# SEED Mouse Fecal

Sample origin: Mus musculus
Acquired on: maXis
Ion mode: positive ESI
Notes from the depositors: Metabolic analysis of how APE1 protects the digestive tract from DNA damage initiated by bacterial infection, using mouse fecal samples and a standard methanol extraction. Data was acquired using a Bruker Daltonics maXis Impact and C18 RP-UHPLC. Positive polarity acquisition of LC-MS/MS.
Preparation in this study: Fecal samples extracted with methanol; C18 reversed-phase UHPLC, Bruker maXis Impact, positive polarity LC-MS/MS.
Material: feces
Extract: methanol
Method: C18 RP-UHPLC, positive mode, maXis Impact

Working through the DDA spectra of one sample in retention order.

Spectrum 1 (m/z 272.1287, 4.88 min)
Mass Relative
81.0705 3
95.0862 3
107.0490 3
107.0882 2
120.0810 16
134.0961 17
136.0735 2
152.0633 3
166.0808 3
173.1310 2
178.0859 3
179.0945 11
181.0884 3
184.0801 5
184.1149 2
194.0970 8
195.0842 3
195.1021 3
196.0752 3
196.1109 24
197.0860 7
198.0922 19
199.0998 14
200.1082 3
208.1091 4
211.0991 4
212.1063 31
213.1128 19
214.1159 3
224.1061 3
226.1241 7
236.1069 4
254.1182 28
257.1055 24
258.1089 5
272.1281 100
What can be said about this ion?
C16H18NO3+; most likely C16H17NO3 as [M+H]+. No structure assigned. (p = 0.85).
Assigned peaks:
81.0705: C6H9+
95.0862: C7H11+
107.0490: C7H7O+
120.0810: C8H10N+
134.0961: C9H12N+
178.0859: C10H12NO2+
179.0945: C10H13NO2+•
194.0970: C14H12N+
196.0752: C13H10NO+
196.1109: C14H14N+
198.0922: C13H12NO+
199.0998: C13H13NO+•
200.1082: C13H14NO+
208.1091: C12H16O3+•
211.0991: C14H13NO+•
212.1063: C14H14NO+
224.1061: C15H14NO+
226.1241: C15H16NO+
236.1069: C16H14NO+
254.1182: C16H16NO2+
257.1055: C15H15NO3+•
272.1281: C16H18NO3+ (precursor)

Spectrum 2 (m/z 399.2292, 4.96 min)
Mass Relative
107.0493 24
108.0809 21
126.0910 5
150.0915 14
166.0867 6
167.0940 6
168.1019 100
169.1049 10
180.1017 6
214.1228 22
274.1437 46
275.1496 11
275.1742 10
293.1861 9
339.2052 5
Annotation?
C23H31N2O4+; most likely C23H30N2O4 as [M+H]+. No structure assigned. (p = 0.95).
Assigned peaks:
107.0493: C7H7O+
108.0809: C7H10N+
126.0910: C7H12NO+
150.0915: C9H12NO+
166.0867: C9H12NO2+
168.1019: C9H14NO2+
180.1017: C10H14NO2+
214.1228: C14H16NO+
274.1437: C16H20NO3+
275.1742: C16H23N2O2+
293.1861: C16H25N2O3+
339.2052: C21H27N2O2+

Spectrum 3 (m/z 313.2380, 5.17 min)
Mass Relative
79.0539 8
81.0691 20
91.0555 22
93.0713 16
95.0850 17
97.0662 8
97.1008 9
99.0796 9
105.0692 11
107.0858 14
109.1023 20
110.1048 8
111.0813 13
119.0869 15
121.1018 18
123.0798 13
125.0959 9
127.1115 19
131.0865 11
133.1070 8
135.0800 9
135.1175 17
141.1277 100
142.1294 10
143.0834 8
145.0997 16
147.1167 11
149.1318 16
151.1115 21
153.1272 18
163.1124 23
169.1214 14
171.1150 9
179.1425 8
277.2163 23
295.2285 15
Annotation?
Composition C18H33O4+; not identified further. (p = 1.00).
Assigned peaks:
79.0539: C6H7+
81.0691: C6H9+
91.0555: C7H7+
95.0850: C7H11+
97.1008: C7H13+
99.0796: C6H11O+
105.0692: C8H9+
107.0858: C8H11+
109.1023: C8H13+
111.0813: C7H11O+
121.1018: C9H13+
123.0798: C8H11O+
125.0959: C8H13O+
127.1115: C8H15O+
131.0865: C10H11+
135.0800: C9H11O+
135.1175: C10H15+
141.1277: C9H17O+
147.1167: C11H15+
149.1318: C11H17+
151.1115: C10H15O+
153.1272: C10H17O+
163.1124: C11H15O+
169.1214: C10H17O2+
179.1425: C12H19O+
277.2163: C18H29O2+
295.2285: C18H31O3+

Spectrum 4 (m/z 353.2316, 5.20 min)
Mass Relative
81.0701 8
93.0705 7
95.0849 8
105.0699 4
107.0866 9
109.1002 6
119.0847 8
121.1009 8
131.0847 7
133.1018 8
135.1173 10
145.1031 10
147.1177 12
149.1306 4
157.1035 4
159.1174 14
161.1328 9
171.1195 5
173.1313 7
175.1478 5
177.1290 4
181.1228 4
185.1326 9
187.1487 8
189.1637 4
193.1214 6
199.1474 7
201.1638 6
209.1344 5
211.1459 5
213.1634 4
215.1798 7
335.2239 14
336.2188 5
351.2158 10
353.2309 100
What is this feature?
Ion formula probably C20H33O5+. (p = 0.66).
Assigned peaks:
81.0701: C6H9+
93.0705: C7H9+
95.0849: C7H11+
105.0699: C8H9+
107.0866: C8H11+
109.1002: C8H13+
119.0847: C9H11+
121.1009: C9H13+
131.0847: C10H11+
133.1018: C10H13+
135.1173: C10H15+
147.1177: C11H15+
159.1174: C12H15+
161.1328: C12H17+
175.1478: C13H19+
177.1290: C12H17O+
181.1228: C11H17O2+
185.1326: C14H17+
187.1487: C14H19+
189.1637: C14H21+
193.1214: C12H17O2+
201.1638: C15H21+
215.1798: C16H23+
335.2239: C20H31O4+
353.2309: C20H33O5+ (precursor)

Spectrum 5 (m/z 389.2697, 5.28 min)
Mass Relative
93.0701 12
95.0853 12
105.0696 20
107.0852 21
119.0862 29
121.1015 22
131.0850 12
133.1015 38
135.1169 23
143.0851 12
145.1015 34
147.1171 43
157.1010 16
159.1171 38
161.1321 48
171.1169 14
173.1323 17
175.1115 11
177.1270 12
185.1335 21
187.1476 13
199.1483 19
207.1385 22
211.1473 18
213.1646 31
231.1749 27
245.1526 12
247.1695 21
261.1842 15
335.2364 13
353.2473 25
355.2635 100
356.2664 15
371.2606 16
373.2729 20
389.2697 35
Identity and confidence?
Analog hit: 1,3,12-Trihydroxycholan-24-oic acid | CC(CCC(=O)O)C1CCC2C3CCC4CC(O)CC(O)C4(C)C3CC(O)C12C | [M+H-2H2O]+ | delta +15.9949 | +O. 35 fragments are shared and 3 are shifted. That gives C24H37O4+. Reads as an extra oxygen (hydroxylated or oxidized form). Treat the relationship as a lead only.
Assigned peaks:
95.0853: C7H11+
105.0696: C8H9+
107.0852: C8H11+
119.0862: C9H11+
121.1015: C9H13+
131.0850: C10H11+
133.1015: C10H13+
135.1169: C10H15+
143.0851: C11H11+
145.1015: C11H13+
147.1171: C11H15+
157.1010: C12H13+
159.1171: C12H15+
161.1321: C12H17+
171.1169: C13H15+
173.1323: C13H17+
175.1115: C12H15O+
177.1270: C12H17O+
185.1335: C14H17+
187.1476: C14H19+
199.1483: C15H19+
207.1385: C13H19O2+
211.1473: C16H19+
213.1646: C16H21+
231.1749: C16H23O+
245.1526: C16H21O2+
247.1695: C16H23O2+
261.1842: C17H25O2+
335.2364: C24H31O+
353.2473: C24H33O2+
371.2606: C24H35O3+
389.2697: C24H37O4+ (precursor)

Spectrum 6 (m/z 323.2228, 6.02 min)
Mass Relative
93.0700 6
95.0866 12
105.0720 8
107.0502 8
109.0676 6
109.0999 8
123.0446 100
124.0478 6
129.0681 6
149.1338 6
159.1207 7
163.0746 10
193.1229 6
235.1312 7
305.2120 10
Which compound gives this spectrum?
C19H31O4+; most likely C19H30O4 as [M+H]+. No structure assigned. (p = 0.73).
Assigned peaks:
93.0700: C7H9+
95.0866: C7H11+
107.0502: C7H7O+
123.0446: C7H7O2+
149.1338: C11H17+
163.0746: C10H11O2+
193.1229: C12H17O2+
305.2120: C19H29O3+
Structure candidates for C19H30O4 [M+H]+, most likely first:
0.11 1-(3,5-dihydroxyphenyl)-12-hydroxytridecan-2-one, CC(O)CCCCCCCCCC(=O)Cc1cc(O)cc(O)c1
0.03 13-(3,5-dihydroxyphenyl)-12-hydroxytridecan-6-one, CCCCCC(=O)CCCCCC(O)Cc1cc(O)cc(O)c1
0.86 something else

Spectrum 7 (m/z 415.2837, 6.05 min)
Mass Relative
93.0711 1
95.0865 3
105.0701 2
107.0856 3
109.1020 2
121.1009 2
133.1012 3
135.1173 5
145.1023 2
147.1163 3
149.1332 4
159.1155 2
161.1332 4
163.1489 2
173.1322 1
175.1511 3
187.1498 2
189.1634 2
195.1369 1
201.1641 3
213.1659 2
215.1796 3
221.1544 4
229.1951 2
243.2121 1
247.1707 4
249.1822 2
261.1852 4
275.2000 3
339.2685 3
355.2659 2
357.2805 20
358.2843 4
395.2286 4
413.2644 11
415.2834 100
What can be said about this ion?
Formula C24H40O4, ion [M+Na]+. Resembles Deoxycholic acid (CC(CCC(=O)O)C1CCC2C3CCC4CC(O)CCC4(C)C3CC(O)C12C) but not peak for peak; possibly an isomer. Could also be ChenoDeoxyCholic acid (CC(CCC(=O)O)C1CCC2C3C(O)CC4CC(O)CCC4(C)C3CCC12C).
Assigned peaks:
95.0865: C7H11+
105.0701: C8H9+
107.0856: C8H11+
109.1020: C8H13+
121.1009: C9H13+
133.1012: C10H13+
135.1173: C10H15+
145.1023: C11H13+
147.1163: C11H15+
149.1332: C11H17+
161.1332: C12H17+
163.1489: C12H19+
173.1322: C13H17+
189.1634: C14H21+
201.1641: C15H21+
215.1796: C16H23+
221.1544: C14H21O2+
229.1951: C17H25+
243.2121: C18H27+
247.1707: C16H23O2+
249.1822: C14H26NaO2+
261.1852: C17H25O2+
357.2805: C24H37O2+
415.2834: C24H40NaO4+ (precursor)

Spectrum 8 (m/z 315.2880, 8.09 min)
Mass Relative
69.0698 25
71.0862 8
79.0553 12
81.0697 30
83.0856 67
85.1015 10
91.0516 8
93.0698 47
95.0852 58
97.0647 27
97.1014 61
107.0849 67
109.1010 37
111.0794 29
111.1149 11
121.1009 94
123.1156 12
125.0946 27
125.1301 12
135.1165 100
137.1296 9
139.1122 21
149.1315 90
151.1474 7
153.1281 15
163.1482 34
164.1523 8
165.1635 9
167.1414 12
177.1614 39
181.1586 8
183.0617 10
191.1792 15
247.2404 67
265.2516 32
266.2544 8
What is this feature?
C19H39O3+; most likely C19H38O3 as [M+H]+. No structure assigned. (p = 0.98).
Assigned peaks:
69.0698: C5H9+
71.0862: C5H11+
79.0553: C6H7+
81.0697: C6H9+
83.0856: C6H11+
85.1015: C6H13+
93.0698: C7H9+
95.0852: C7H11+
97.0647: C6H9O+
97.1014: C7H13+
107.0849: C8H11+
109.1010: C8H13+
111.0794: C7H11O+
121.1009: C9H13+
135.1165: C10H15+
139.1122: C9H15O+
149.1315: C11H17+
151.1474: C11H19+
153.1281: C10H17O+
163.1482: C12H19+
165.1635: C12H21+
247.2404: C18H31+
265.2516: C18H33O+

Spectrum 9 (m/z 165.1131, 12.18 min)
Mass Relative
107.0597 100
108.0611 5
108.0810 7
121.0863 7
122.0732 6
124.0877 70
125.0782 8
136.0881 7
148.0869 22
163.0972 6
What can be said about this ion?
Composition C8H13N4+; not identified further. (p = 1.00).
Assigned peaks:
107.0597: C6H7N2+
108.0810: C7H10N+
124.0877: C6H10N3+
136.0881: C7H10N3+
148.0869: C8H10N3+
